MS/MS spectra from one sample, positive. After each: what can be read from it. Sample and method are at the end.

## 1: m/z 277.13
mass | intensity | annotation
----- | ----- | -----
87.0083 | 25 | C3H3O3+
105.0187 | 55 | C3H5O4+
111.0081 | 32 | C5H3O3+
115.0394 | 159 | C5H7O3+
129.0185 | 154 | C5H5O4+
133.0497 | 120 | C5H9O4+
139.0027 | 43 | 
157.0136 | 18 | 
157.0497 | 1000 | C7H9O4+
158.0530 | 38 | 
185.0447 | 19 | 
Interpretation: Neutral formula C12H20O7 ([M+H]+); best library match Triethyl citrate, SMILES CCOC(=O)CC(O)(CC(=O)OCC)C(=O)OCC. No standard was run, so an isomer is possible. Compound class: Organic acids and derivatives / Carboxylic acids and derivatives. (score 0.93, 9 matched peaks). tR 0.0 min.

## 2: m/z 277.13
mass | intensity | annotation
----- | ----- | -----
87.0084 | 22 | C3H3O3+
105.0188 | 59 | C3H5O4+
111.0082 | 32 | C5H3O3+
115.0395 | 156 | C5H7O3+
129.0186 | 156 | C5H5O4+
133.0499 | 117 | C5H9O4+
139.0028 | 44 | 
157.0137 | 18 | 
157.0498 | 1000 | C7H9O4+
158.0531 | 36 | 
185.0449 | 24 | 
Interpretation: Putatively Triethyl citrate (C12H20O7, [M+H]+): CCOC(=O)CC(O)(CC(=O)OCC)C(=O)OCC. Class: Organic acids and derivatives > Carboxylic acids and derivatives. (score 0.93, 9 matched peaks). tR 0.4 min.

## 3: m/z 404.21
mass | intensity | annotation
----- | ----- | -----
69.0343 | 125 | C4H5O+
81.0342 | 21 | 
83.0499 | 35 | 
85.0291 | 28 | 
87.0448 | 12 | 
93.0705 | 54 | C7H9+
99.0446 | 17 | 
105.0704 | 1000 | C8H9+
106.0737 | 58 | 
111.0445 | 45 | 
119.0495 | 30 | 
121.0652 | 476 | C8H9O+
122.0685 | 29 | 
129.0549 | 69 | 
147.0653 | 56 | 
Interpretation: C23H27N5O3, seen as [M+H-H2O]+. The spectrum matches Prazobind, COc1cc2nc(N3CCN(C(=O)C4=CC5C=CC4CC5)CC3)nc(N)c2cc1OC (MSI level 2). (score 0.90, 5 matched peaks). tR 37.6 min.

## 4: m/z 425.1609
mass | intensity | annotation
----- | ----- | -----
69.0707 | 26 | C5H9+
105.0340 | 517 | 
106.0373 | 27 | 
121.0288 | 23 | C7H5O2+
157.1015 | 25 | C12H13+
175.1120 | 1000 | C12H15O+
176.1152 | 74 | 
203.0342 | 75 | C11H7O4+
249.0661 | 22 | 
263.0708 | 33 | C17H11O3+
275.0703 | 58 | C18H11O3+
279.1017 | 26 | C18H15O3+
281.0807 | 22 | C17H13O4+
291.0652 | 21 | C18H11O4+
293.0810 | 26 | C18H13O4+
307.0968 | 121 | C19H15O4+
308.1002 | 20 | 
309.0760 | 38 | C18H13O5+
319.0603 | 21 | 
319.1326 | 36 | 
331.1329 | 92 | C22H19O3+
347.1277 | 31 | C22H19O4+
Interpretation: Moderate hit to Butyrolactone I, O1C(=O)C(=O)C(c2ccc(O)cc2)C1(Cc1ccc(O)c(CC=C(C)C)c1)C(=O)OC; C24H24O7 as [M+H]+. The formula is firmer than the structure. tR 38.2 min.

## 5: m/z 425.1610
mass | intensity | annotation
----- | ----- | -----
69.0707 | 33 | C5H9+
105.0340 | 628 | 
106.0373 | 30 | 
121.0288 | 33 | C7H5O2+
157.1013 | 30 | C12H13+
173.0963 | 45 | 
175.1120 | 1000 | C12H15O+
176.1154 | 59 | 
203.0341 | 97 | C11H7O4+
249.0664 | 34 | 
263.0703 | 28 | C17H11O3+
275.0704 | 65 | C18H11O3+
279.1019 | 30 | C18H15O3+
281.0805 | 29 | C17H13O4+
293.0811 | 46 | C18H13O4+
307.0966 | 124 | C19H15O4+
309.0760 | 37 | C18H13O5+
313.1225 | 46 | 
319.1328 | 64 | C21H19O3+
320.1400 | 31 | 
331.1329 | 94 | C22H19O3+
347.1277 | 35 | C22H19O4+
Interpretation: Tentative: Butyrolactone I (C24H24O7, [M+H]+), COC(=O)C1(Cc2ccc(O)c(CC=C(C)C)c2)OC(=O)C(=O)C1c1ccc(O)cc1, or a close isomer. tR 38.6 min.

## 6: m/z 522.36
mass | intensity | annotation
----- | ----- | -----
69.0707 | 58 | C5H9+
83.0499 | 124 | C5H7O+
86.0971 | 41 | C5H12N+
104.1075 | 31 | 
120.0448 | 43 | C7H6NO+
120.0812 | 123 | C8H10N+
158.0603 | 30 | 
170.0604 | 32 | 
170.0967 | 49 | C12H12N+
184.0736 | 1000 | C5H15NO4P+
184.1123 | 231 | C13H14N+
185.0770 | 36 | 
200.1072 | 36 | 
208.0760 | 32 | 
212.1073 | 220 | C14H14NO+
239.0817 | 52 | 
242.0451 | 38 | 
341.0922 | 35 | 
387.0982 | 31 | 
409.1556 | 31 | 
436.1412 | 43 | 
437.1506 | 45 | 
Interpretation: lysophosphatidylcholine; LPC 18:1; C26H52NO7P; [M+H]+. tR 42.8 min.

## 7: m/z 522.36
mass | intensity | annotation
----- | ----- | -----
69.0707 | 72 | C5H9+
86.0972 | 93 | C5H12N+
104.1076 | 687 | C5H14NO+
144.0447 | 161 | C9H6NO+
158.0604 | 32 | 
184.0737 | 1000 | C5H15NO4P+
185.0772 | 34 | 
198.0918 | 30 | 
200.1075 | 71 | C13H14NO+
212.1074 | 49 | C14H14NO+
322.1075 | 32 | 
341.0921 | 79 | 
386.0906 | 34 | 
387.0980 | 63 | 
399.0985 | 44 | 
408.1438 | 38 | 
409.1557 | 70 | 
424.1384 | 32 | 
435.1333 | 35 | 
436.1402 | 48 | 
437.1512 | 45 | 
504.3461 | 39 | 
Interpretation: Lipid: LPC 18:1 (C26H52NO7P, [M+H]+). tR 43.4 min.

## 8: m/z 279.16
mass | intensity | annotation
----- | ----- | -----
57.0708 | 57 | 
67.0551 | 116 | C5H7+
69.0707 | 14 | C5H9+
79.0551 | 14 | 
81.0707 | 170 | C6H9+
93.0706 | 22 | C7H9+
95.0862 | 180 | C7H11+
107.0861 | 17 | 
109.1017 | 62 | C8H13+
121.1016 | 23 | C9H13+
123.1173 | 29 | C9H15+
131.0859 | 17 | C10H11+
135.1172 | 31 | C10H15+
137.1328 | 19 | C10H17+
149.0237 | 1000 | C8H5O3+
149.1328 | 18 | 
150.0269 | 40 | 
157.0499 | 20 | 
158.0532 | 19 | 
159.1171 | 24 | 
173.1329 | 29 | 
177.1278 | 17 | 
Interpretation: Formula C16H22O4, ion [M+H]+. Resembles Dibutyl phthalate (CCCCOC(=O)c1ccccc1C(=O)OCCCC) but not peak for peak; possibly an isomer. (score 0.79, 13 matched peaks). tR 43.8 min.

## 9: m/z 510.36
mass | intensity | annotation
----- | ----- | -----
69.0707 | 420 | C5H9+
70.0741 | 150 | 
104.1076 | 422 | C5H14NO+
184.0737 | 596 | C5H15NO4P+
328.1162 | 204 | 
329.1194 | 239 | 
345.1140 | 101 | 
356.1111 | 231 | 
357.1141 | 344 | 
371.1015 | 228 | 
372.1062 | 715 | 
373.1091 | 1000 | 
374.1117 | 287 | 
383.1014 | 105 | 
384.1058 | 435 | 
385.1092 | 623 | 
386.1120 | 182 | 
423.1618 | 126 | 
439.1606 | 116 | 
440.1654 | 371 | 
441.1709 | 270 | 
453.1729 | 119 | 
Interpretation: LPC 17:0, C25H52NO7P, [M+H]+; lysophosphatidylcholine by its class-specific fragments. tR 44.6 min.

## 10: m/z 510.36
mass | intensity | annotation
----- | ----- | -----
69.0707 | 433 | C5H9+
70.0741 | 181 | 
104.1076 | 621 | C5H14NO+
184.0737 | 951 | C5H15NO4P+
328.1163 | 217 | 
329.1190 | 259 | 
344.1102 | 104 | 
356.1111 | 242 | 
357.1143 | 327 | 
371.1023 | 244 | 
372.1063 | 798 | 
373.1089 | 1000 | 
374.1116 | 242 | 
383.1008 | 105 | 
384.1059 | 441 | 
385.1090 | 663 | 
386.1115 | 171 | 
423.1620 | 127 | 
439.1601 | 112 | 
440.1655 | 378 | 
441.1716 | 292 | 
453.1721 | 105 | 
Interpretation: Level 3: LPC 17:0 | C25H52NO7P | [M+H]+. tR 44.9 min.

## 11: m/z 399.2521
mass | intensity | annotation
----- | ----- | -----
55.0552 | 259 | C4H7+
57.0708 | 596 | C4H9+
59.0501 | 87 | C3H7O+
59.0613 | 11 | 
83.0863 | 303 | C6H11+
95.0862 | 14 | 
97.0656 | 13 | 
98.9848 | 344 | H4O4P+
101.0967 | 237 | C6H13O+
105.0341 | 149 | 
106.0375 | 39 | 
107.0859 | 10 | 
109.1016 | 23 | 
123.0810 | 24 | 
125.0003 | 100 | C2H6O4P+
143.0107 | 328 | C2H8O5P+
199.0734 | 1000 | C6H16O5P+
200.0766 | 36 | 
225.0890 | 23 | C8H18O5P+
243.0997 | 32 | C8H20O6P+
249.0665 | 13 | 
299.1625 | 93 | C12H28O6P+
Interpretation: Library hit: Tri(butoxyethyl)phosphate; C18H39O7P; [M+H]+; CCCCOCCOP(=O)(OCCOCCCC)OCCOCCCC. Compound class: Organic acids and derivatives / Organic phosphoric acids and derivatives. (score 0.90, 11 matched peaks). tR 46.2 min.

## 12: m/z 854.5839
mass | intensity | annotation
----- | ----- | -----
67.0551 | 318 | C5H7+
69.0708 | 157 | C5H9+
71.0864 | 270 | C5H11+
81.0706 | 442 | C6H9+
83.0863 | 230 | C6H11+
85.1019 | 150 | C6H13+
87.0448 | 325 | C4H7O2+
89.0604 | 1000 | C4H9O2+
95.0862 | 543 | C7H11+
97.1018 | 193 | C7H13+
109.1017 | 432 | C8H13+
111.1176 | 78 | C8H15+
121.0653 | 142 | C8H9O+
121.1015 | 84 | C9H13+
123.1173 | 202 | C9H15+
133.0862 | 501 | C6H13O3+
147.0808 | 170 | C10H11O+
212.1073 | 90 | C14H14NO+
247.2055 | 387 | C17H27O+
291.2328 | 254 | C19H31O2+
576.5082 | 208 | 
577.5182 | 728 | 
Interpretation: Fragments are those of a phosphatidylinositol. Mass fits PI 34:1, C43H81O13P, as [M+NH4]+. Only the total of carbons and double bonds is known. tR 46.3 min.

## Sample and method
Organism or sample type: Aspergillus terreus
Acquired on: Q Exactive
Project: FAC-MS A terreus
Keywords: FAC-MS
